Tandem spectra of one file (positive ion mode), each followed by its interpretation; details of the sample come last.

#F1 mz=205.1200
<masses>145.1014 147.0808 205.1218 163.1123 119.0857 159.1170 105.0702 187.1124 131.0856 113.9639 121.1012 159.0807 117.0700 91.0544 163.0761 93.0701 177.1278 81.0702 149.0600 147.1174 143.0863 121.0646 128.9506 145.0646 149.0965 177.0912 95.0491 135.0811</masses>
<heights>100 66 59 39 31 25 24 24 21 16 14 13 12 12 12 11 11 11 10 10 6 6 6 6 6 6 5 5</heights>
<ion>"C11H13+" "C10H11O+" "precursor" "C11H15O+" "C9H11+" "C12H15+" "C8H9+" "C13H15O+" "C10H11+" "" "C9H13+" "C11H11O+" "C9H9+" "C7H7+" "C10H11O2+" "C7H9+" "C12H17O+" "C6H9+" "C9H9O2+" "C11H15+" "C11H11+" "C8H9O+" "" "C10H9O+" "C10H13O+" "C11H13O2+" "C6H7O+" "C9H11O+"</ion>
Assignment: Composition C13H17O2+; not identified further. tR 7.5 min.

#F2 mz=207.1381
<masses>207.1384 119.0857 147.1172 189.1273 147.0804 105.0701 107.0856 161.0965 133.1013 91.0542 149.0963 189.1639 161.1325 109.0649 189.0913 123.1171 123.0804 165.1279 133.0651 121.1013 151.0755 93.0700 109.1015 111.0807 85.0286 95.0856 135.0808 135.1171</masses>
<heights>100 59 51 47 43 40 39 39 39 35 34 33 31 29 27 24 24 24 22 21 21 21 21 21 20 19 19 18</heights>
<ion>"precursor" "C9H11+" "C11H15+" "C13H17O+" "C10H11O+" "C8H9+" "C8H11+" "C11H13O+" "C10H13+" "C7H7+" "C10H13O+" "" "C12H17+" "C7H9O+" "" "C9H15+" "C8H11O+" "C11H17O+" "C9H9O+" "C9H13+" "C9H11O2+" "C7H9+" "C8H13+" "C7H11O+" "C4H5O2+" "C7H11+" "C9H11O+" "C10H15+"</ion>
Assignment: Composition C13H19O2+; not identified further. tR 7.6 min.

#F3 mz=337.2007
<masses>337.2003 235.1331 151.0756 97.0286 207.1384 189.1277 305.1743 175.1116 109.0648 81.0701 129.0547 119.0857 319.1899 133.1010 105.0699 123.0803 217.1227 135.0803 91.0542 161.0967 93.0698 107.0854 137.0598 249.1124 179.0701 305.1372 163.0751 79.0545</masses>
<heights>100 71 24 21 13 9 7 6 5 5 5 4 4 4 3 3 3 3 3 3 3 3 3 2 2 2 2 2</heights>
<ion>"precursor" "C14H19O3+" "C9H11O2+" "C5H5O2+" "C13H19O2+" "C13H17O+" "C18H25O4+" "C12H15O+" "C7H9O+" "C6H9+" "C6H9O3+" "C9H11+" "C19H27O4+" "C10H13+" "C8H9+" "C8H11O+" "C14H17O2+" "C9H11O+" "" "" "" "" "" "" "" "" "" ""</ion>
Assignment: Likely formula C19H28O5 ([M+H]+, ion C19H29O5+). tR 8.0 min.

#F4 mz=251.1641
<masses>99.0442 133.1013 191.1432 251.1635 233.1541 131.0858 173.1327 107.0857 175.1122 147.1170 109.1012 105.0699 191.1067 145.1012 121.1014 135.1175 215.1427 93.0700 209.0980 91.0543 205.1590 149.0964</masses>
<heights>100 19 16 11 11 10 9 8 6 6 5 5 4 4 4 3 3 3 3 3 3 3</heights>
<ion>"C5H7O2+" "C10H13+" "C13H19O+" "precursor" "C15H21O2+" "C10H11+" "C13H17+" "C8H11+" "C12H15O+" "C11H15+" "C8H13+" "C8H9+" "" "" "" "" "" "" "" "" "" ""</ion>
Assignment: Composition C15H23O3+; not identified further. tR 8.2 min.

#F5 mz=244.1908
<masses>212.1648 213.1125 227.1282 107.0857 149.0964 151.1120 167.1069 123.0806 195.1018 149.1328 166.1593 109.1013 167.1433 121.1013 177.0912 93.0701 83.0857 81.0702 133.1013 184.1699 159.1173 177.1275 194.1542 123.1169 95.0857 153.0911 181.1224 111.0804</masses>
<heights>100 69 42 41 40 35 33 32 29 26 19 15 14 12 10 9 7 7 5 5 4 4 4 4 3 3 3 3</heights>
<ion>"C12H22NO2+" "" "" "C8H11+" "C10H13O+" "C10H15O+" "C10H15O2+" "C8H11O+" "" "C11H17+" "C11H20N+" "C8H13+" "C11H19O+" "C9H13+" "" "C7H9+" "C6H11+" "C6H9+" "C10H13+" "C11H22NO+" "C12H15+" "C12H17O+" "C12H20NO+" "" "" "" "" ""</ion>
Assignment: Composition C13H26NO3+; not identified further. tR 8.3 min.

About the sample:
Source: Pseudo-nitzschia delicatissima
Instrument: Q-Exactive
Extract: unfiltered
Material: culture dissolved organic matter
Dataset: Pseudonitzschia Metabolomes
Keywords: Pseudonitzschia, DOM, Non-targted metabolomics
